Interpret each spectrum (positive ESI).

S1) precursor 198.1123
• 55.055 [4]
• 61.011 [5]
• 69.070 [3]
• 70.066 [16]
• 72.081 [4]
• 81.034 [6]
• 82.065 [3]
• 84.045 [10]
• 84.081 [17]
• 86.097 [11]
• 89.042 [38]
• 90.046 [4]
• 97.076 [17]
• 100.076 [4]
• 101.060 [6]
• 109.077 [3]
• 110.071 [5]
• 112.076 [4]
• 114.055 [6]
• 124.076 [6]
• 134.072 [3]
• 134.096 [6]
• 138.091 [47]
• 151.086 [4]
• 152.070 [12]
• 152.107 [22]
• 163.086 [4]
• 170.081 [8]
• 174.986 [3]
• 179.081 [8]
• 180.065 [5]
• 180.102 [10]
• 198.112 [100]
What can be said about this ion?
Composition C10H16NO3+; not identified further. tR 40 s.
Peak formulas, by exact mass: m/z 55.055 C4H7+; m/z 69.070 C5H9+; m/z 70.066 C4H8N+; m/z 72.081 C4H10N+; m/z 81.034 C5H5O+; m/z 82.065 C5H8N+; m/z 84.045 C4H6NO+; m/z 84.081 C5H10N+; m/z 86.097 C5H12N+; m/z 100.076 C5H10NO+; m/z 101.060 C5H9O2+; m/z 112.076 C6H10NO+; m/z 114.055 C5H8NO2+; m/z 124.076 C7H10NO+; m/z 134.096 C9H12N+; m/z 138.091 C8H12NO+; m/z 152.070 C8H10NO2+; m/z 152.107 C9H14NO+; m/z 170.081 C8H12NO3+; m/z 180.102 C10H14NO2+; m/z 198.112 C10H16NO3+ precursor

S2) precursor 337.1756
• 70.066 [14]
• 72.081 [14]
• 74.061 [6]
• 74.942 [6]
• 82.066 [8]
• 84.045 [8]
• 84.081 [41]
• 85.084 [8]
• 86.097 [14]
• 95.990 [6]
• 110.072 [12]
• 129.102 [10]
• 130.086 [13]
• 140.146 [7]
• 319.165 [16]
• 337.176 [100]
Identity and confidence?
Ion formula probably C17H25N2O5+. tR 41 s.
Peak formulas, by exact mass: m/z 70.066 C4H8N+; m/z 72.081 C4H10N+; m/z 74.061 C3H8NO+; m/z 82.066 C5H8N+; m/z 84.045 C4H6NO+; m/z 84.081 C5H10N+; m/z 86.097 C5H12N+; m/z 129.102 C6H13N2O+; m/z 130.086 C6H12NO2+; m/z 319.165 C17H23N2O4+; m/z 337.176 C17H25N2O5+ precursor

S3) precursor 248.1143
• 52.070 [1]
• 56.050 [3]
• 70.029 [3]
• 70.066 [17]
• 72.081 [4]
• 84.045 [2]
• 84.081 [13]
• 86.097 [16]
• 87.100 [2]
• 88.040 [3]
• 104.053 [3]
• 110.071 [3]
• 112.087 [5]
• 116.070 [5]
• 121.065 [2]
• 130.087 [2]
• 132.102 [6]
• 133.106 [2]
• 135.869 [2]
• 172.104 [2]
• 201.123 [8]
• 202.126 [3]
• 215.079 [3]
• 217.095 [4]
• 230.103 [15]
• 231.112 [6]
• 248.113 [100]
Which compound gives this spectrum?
Level 4: C11H13N5O2 | [M+H]+. tR 42 s.
Peak formulas, by exact mass: m/z 56.050 C3H6N+; m/z 70.029 C3H4NO+; m/z 70.066 C4H8N+; m/z 72.081 C4H10N+; m/z 84.045 C4H6NO+; m/z 84.081 C5H10N+; m/z 88.040 C3H6NO2+; m/z 110.071 C5H8N3+; m/z 112.087 C5H10N3+; m/z 116.070 C5H10NO2+; m/z 121.065 C8H9O+; m/z 230.103 C11H12N5O+; m/z 231.112 C11H13N5O+•; m/z 248.113 C11H14N5O2+ precursor

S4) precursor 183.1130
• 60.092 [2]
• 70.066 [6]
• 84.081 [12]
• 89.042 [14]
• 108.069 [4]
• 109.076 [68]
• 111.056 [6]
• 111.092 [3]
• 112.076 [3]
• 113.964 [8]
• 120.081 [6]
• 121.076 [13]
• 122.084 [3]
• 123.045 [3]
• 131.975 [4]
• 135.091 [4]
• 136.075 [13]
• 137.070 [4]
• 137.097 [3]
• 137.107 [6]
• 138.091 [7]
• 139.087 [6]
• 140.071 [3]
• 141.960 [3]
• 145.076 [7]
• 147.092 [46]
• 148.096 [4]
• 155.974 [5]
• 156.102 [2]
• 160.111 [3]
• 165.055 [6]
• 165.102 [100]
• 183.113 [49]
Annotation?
Composition C9H15N2O2+; not identified further. tR 44 s.
Peak formulas, by exact mass: m/z 70.066 C4H8N+; m/z 84.081 C5H10N+; m/z 109.076 C6H9N2+; m/z 111.056 C5H7N2O+; m/z 120.081 C8H10N+; m/z 121.076 C7H9N2+; m/z 136.075 C8H10NO+; m/z 137.107 C8H13N2+; m/z 138.091 C8H12NO+; m/z 139.087 C7H11N2O+; m/z 147.092 C9H11N2+; m/z 165.102 C9H13N2O+; m/z 183.113 C9H15N2O2+ precursor

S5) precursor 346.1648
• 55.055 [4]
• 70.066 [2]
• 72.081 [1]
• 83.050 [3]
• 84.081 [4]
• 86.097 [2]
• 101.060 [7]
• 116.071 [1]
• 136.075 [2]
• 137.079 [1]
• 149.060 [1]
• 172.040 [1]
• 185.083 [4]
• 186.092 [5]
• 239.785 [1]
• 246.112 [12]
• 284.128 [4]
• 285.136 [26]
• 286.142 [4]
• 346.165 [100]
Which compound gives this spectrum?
Level 4: C19H24NO5+. tR 47 s.
Peak formulas, by exact mass: m/z 55.055 C4H7+; m/z 70.066 C4H8N+; m/z 72.081 C4H10N+; m/z 83.050 C5H7O+; m/z 84.081 C5H10N+; m/z 86.097 C5H12N+; m/z 101.060 C5H9O2+; m/z 136.075 C8H10NO+; m/z 185.083 C12H11NO+•; m/z 186.092 C12H12NO+; m/z 246.112 C14H16NO3+; m/z 284.128 C17H18NO3+; m/z 285.136 C17H19NO3+•; m/z 346.165 C19H24NO5+ precursor

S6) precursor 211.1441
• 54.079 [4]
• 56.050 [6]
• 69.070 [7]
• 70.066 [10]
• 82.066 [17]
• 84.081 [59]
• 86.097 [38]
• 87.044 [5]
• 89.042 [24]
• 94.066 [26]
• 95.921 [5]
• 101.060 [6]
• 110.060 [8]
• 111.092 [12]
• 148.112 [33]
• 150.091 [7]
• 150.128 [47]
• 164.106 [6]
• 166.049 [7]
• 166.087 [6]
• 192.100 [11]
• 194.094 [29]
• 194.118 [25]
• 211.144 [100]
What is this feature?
Composition C11H19N2O2+; not identified further. tR 49 s.
Peak formulas, by exact mass: m/z 56.050 C3H6N+; m/z 69.070 C5H9+; m/z 70.066 C4H8N+; m/z 82.066 C5H8N+; m/z 84.081 C5H10N+; m/z 86.097 C5H12N+; m/z 87.044 C4H7O2+; m/z 94.066 C6H8N+; m/z 101.060 C5H9O2+; m/z 110.060 C6H8NO+; m/z 111.092 C6H11N2+; m/z 148.112 C10H14N+; m/z 150.091 C9H12NO+; m/z 150.128 C10H16N+; m/z 164.106 C10H14NO+; m/z 166.087 C9H12NO2+; m/z 194.118 C11H16NO2+; m/z 211.144 C11H19N2O2+ precursor

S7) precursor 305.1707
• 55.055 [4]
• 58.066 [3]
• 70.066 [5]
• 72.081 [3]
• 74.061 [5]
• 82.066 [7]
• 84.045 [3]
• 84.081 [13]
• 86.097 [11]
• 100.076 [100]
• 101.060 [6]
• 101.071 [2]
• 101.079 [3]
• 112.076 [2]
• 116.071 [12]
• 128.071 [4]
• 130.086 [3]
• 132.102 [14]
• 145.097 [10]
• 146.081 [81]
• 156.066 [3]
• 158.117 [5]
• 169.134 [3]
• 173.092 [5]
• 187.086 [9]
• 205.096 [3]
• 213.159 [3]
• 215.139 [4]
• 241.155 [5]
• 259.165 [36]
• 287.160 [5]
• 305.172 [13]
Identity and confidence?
Likely formula C13H24N2O6 ([M+H]+, ion C13H25N2O6+). Likely class: Carboxylic acids and derivatives. tR 55 s.
Peak formulas, by exact mass: m/z 55.055 C4H7+; m/z 70.066 C4H8N+; m/z 74.061 C3H8NO+; m/z 82.066 C5H8N+; m/z 84.081 C5H10N+; m/z 86.097 C5H12N+; m/z 100.076 C5H10NO+; m/z 101.060 C5H9O2+; m/z 116.071 C5H10NO2+; m/z 132.102 C6H14NO2+; m/z 145.097 C6H13N2O2+; m/z 146.081 C6H12NO3+; m/z 158.117 C8H16NO2+; m/z 173.092 C7H13N2O3+; m/z 187.086 C11H11N2O+; m/z 241.155 C12H21N2O3+; m/z 259.165 C12H23N2O4+; m/z 287.160 C13H23N2O5+; m/z 305.172 C13H25N2O6+ precursor
Possible structures for C13H24N2O6 [M+H]+ (probability): 0.05 CCC(C)C(NC(=O)C(NC(C)C(=O)O)C(C)O)C(=O)O (in silico); 0.05 CCC(C)C(NC(=O)C(C)NC(C(=O)O)C(C)O)C(=O)O (in silico); 0.90 not listed

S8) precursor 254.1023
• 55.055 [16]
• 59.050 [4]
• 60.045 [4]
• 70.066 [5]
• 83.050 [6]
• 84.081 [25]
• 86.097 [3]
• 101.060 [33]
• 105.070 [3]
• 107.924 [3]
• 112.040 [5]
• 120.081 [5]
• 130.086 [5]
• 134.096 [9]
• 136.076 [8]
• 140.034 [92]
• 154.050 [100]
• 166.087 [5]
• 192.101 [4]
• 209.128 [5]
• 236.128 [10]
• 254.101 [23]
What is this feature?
Composition C12H16NO5+; not identified further. tR 57 s.
Peak formulas, by exact mass: m/z 55.055 C4H7+; m/z 60.045 C2H6NO+; m/z 70.066 C4H8N+; m/z 83.050 C5H7O+; m/z 84.081 C5H10N+; m/z 101.060 C5H9O2+; m/z 112.040 C5H6NO2+; m/z 120.081 C8H10N+; m/z 130.086 C6H12NO2+; m/z 134.096 C9H12N+; m/z 136.076 C8H10NO+; m/z 140.034 C6H6NO3+; m/z 154.050 C7H8NO3+; m/z 166.087 C9H12NO2+; m/z 254.101 C12H16NO5+ precursor

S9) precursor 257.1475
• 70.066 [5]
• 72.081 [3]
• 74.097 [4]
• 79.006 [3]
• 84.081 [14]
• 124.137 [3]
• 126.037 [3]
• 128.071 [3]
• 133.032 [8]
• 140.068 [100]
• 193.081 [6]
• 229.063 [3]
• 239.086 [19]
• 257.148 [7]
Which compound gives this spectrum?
Composition C10H22N2NaO4+; not identified further. Likely class: Carboxylic acids and derivatives. tR 57 s.
Peak formulas, by exact mass: m/z 70.066 C4H8N+; m/z 84.081 C5H10N+; m/z 140.068 C5H11NNaO2+; m/z 257.148 C10H22N2NaO4+ precursor

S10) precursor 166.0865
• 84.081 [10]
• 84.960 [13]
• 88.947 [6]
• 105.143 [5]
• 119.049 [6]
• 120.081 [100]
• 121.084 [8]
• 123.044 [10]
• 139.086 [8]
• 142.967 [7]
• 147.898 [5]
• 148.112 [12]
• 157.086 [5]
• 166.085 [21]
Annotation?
Likely formula C9H11NO2 ([M+H]+, ion C9H12NO2+). tR 59 s.
Peak formulas, by exact mass: m/z 84.081 C5H10N+; m/z 119.049 C8H7O+; m/z 120.081 C8H10N+; m/z 123.044 C7H7O2+; m/z 166.085 C9H12NO2+ precursor

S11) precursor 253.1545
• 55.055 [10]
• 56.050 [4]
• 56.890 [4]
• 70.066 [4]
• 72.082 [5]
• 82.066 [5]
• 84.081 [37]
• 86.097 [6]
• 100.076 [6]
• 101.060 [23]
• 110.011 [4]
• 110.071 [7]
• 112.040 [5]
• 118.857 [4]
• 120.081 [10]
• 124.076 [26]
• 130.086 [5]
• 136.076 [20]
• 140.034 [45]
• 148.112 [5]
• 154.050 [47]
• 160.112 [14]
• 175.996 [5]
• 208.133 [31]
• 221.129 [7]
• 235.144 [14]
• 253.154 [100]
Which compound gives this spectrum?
Ion formula probably C13H21N2O3+. tR 62 s.
Peak formulas, by exact mass: m/z 55.055 C4H7+; m/z 56.050 C3H6N+; m/z 70.066 C4H8N+; m/z 72.082 C4H10N+; m/z 82.066 C5H8N+; m/z 84.081 C5H10N+; m/z 86.097 C5H12N+; m/z 100.076 C5H10NO+; m/z 101.060 C5H9O2+; m/z 112.040 C5H6NO2+; m/z 120.081 C8H10N+; m/z 124.076 C7H10NO+; m/z 130.086 C6H12NO2+; m/z 136.076 C8H10NO+; m/z 140.034 C6H6NO3+; m/z 148.112 C10H14N+; m/z 154.050 C7H8NO3+; m/z 160.112 C11H14N+; m/z 208.133 C12H18NO2+; m/z 221.129 C12H17N2O2+; m/z 235.144 C13H19N2O2+; m/z 253.154 C13H21N2O3+ precursor

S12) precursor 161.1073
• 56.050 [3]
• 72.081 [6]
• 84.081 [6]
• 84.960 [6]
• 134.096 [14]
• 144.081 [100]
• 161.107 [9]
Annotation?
Likely formula C10H12N2 ([M+H]+, ion C10H13N2+). tR 69 s.
Peak formulas, by exact mass: m/z 72.081 C4H10N+; m/z 84.081 C5H10N+; m/z 134.096 C9H12N+; m/z 144.081 C10H10N+; m/z 161.107 C10H13N2+ precursor
Possible structures for C10H12N2 [M+H]+ (probability): 0.17 Tryptamine, NCCc1c[nH]c2ccccc12; 0.05 (2-methyl-3H-indol-5-yl)methanamine, CC1=Nc2ccc(CN)cc2C1; 0.78 not listed

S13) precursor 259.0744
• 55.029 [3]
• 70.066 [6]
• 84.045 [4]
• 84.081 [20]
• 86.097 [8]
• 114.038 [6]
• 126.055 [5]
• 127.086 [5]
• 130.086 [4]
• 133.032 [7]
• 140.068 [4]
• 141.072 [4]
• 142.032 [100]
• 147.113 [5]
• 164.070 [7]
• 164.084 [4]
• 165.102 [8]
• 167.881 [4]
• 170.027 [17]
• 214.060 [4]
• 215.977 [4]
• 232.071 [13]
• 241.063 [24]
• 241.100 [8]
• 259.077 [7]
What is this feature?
Composition C10H15N2O4S+; not identified further. tR 70 s.
Peak formulas, by exact mass: m/z 70.066 C4H8N+; m/z 84.081 C5H10N+; m/z 86.097 C5H12N+; m/z 114.038 C5H8NS+; m/z 126.055 C6H8NO2+; m/z 127.086 C6H11N2O+; m/z 133.032 C5H9O2S+; m/z 142.032 C6H8NOS+; m/z 164.070 C9H10NO2+; m/z 165.102 C9H13N2O+; m/z 170.027 C7H8NO2S+; m/z 259.077 C10H15N2O4S+ precursor

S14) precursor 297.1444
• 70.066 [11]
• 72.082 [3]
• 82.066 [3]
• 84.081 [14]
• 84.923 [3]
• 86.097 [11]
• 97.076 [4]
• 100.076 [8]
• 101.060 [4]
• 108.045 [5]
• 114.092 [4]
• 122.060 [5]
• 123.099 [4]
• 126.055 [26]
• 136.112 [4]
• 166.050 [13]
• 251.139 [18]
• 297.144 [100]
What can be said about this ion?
Likely formula C14H20N2O5 ([M+H]+, ion C14H21N2O5+). tR 72 s.
Peak formulas, by exact mass: m/z 70.066 C4H8N+; m/z 72.082 C4H10N+; m/z 82.066 C5H8N+; m/z 84.081 C5H10N+; m/z 86.097 C5H12N+; m/z 97.076 C5H9N2+; m/z 100.076 C5H10NO+; m/z 101.060 C5H9O2+; m/z 108.045 C6H6NO+; m/z 114.092 C6H12NO+; m/z 122.060 C7H8NO+; m/z 126.055 C6H8NO2+; m/z 136.112 C9H14N+; m/z 166.050 C8H8NO3+; m/z 251.139 C13H19N2O3+; m/z 297.144 C14H21N2O5+ precursor

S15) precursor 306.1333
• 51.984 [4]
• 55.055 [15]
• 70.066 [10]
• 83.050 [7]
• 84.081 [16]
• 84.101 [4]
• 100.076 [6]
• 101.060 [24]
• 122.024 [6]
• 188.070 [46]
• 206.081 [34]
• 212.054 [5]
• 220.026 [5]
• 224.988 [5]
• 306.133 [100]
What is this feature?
Ion formula probably C16H20NO5+. tR 74 s.
Peak formulas, by exact mass: m/z 55.055 C4H7+; m/z 70.066 C4H8N+; m/z 83.050 C5H7O+; m/z 84.081 C5H10N+; m/z 100.076 C5H10NO+; m/z 101.060 C5H9O2+; m/z 122.024 C6H4NO2+; m/z 188.070 C11H10NO2+; m/z 206.081 C11H12NO3+; m/z 306.133 C16H20NO5+ precursor

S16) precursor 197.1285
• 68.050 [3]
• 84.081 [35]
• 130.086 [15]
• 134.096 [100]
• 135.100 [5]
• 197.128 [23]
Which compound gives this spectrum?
Composition C10H17N2O2+; not identified further. tR 80 s.
Peak formulas, by exact mass: m/z 84.081 C5H10N+; m/z 130.086 C6H12NO2+; m/z 134.096 C9H12N+; m/z 197.128 C10H17N2O2+ precursor

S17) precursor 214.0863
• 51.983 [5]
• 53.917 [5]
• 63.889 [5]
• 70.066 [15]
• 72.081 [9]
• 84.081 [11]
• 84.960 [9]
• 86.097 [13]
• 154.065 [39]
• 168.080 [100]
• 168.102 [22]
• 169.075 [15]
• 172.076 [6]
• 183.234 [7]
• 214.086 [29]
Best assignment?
Composition C13H12NO2+; not identified further. tR 108 s.
Peak formulas, by exact mass: m/z 154.065 C11H8N+; m/z 168.080 C12H10N+; m/z 172.076 C11H10NO+; m/z 214.086 C13H12NO2+ precursor

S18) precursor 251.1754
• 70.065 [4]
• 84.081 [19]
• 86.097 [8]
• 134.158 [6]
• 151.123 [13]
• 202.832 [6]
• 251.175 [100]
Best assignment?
Composition C14H23N2O2+; not identified further. tR 110 s.
Peak formulas, by exact mass: m/z 70.065 C4H8N+; m/z 84.081 C5H10N+; m/z 86.097 C5H12N+; m/z 151.123 C9H15N2+; m/z 251.175 C14H23N2O2+ precursor
Possible structures for C14H24N2O3 [M+H-H2O]+ (probability): 0.16 tert-butyl 3-(cyclopropylcarbamoyl)piperidine-1-carboxylate, CC(C)(C)OC(=O)N1CCCC(C(=O)NC2CC2)C1; 0.84 not listed

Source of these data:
Species: Rattus norvegicus
Acquired on: Q Exactive
Study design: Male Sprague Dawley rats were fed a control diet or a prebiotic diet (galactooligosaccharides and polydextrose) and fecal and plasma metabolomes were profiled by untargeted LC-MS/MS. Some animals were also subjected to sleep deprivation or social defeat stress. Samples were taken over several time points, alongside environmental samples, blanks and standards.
Sample metadata: material: feces; treatment: control diet; strain: Sprague Dawley; time: time point 1; method: C18 reverse phase, positive mode, Q Exactive; extract: methanol-water methanol-water (1:1); latitude and longitude as deposited: 42.06 N, 87.67 W
Dataset: ONR Primary - Stool and Plasma
Keywords: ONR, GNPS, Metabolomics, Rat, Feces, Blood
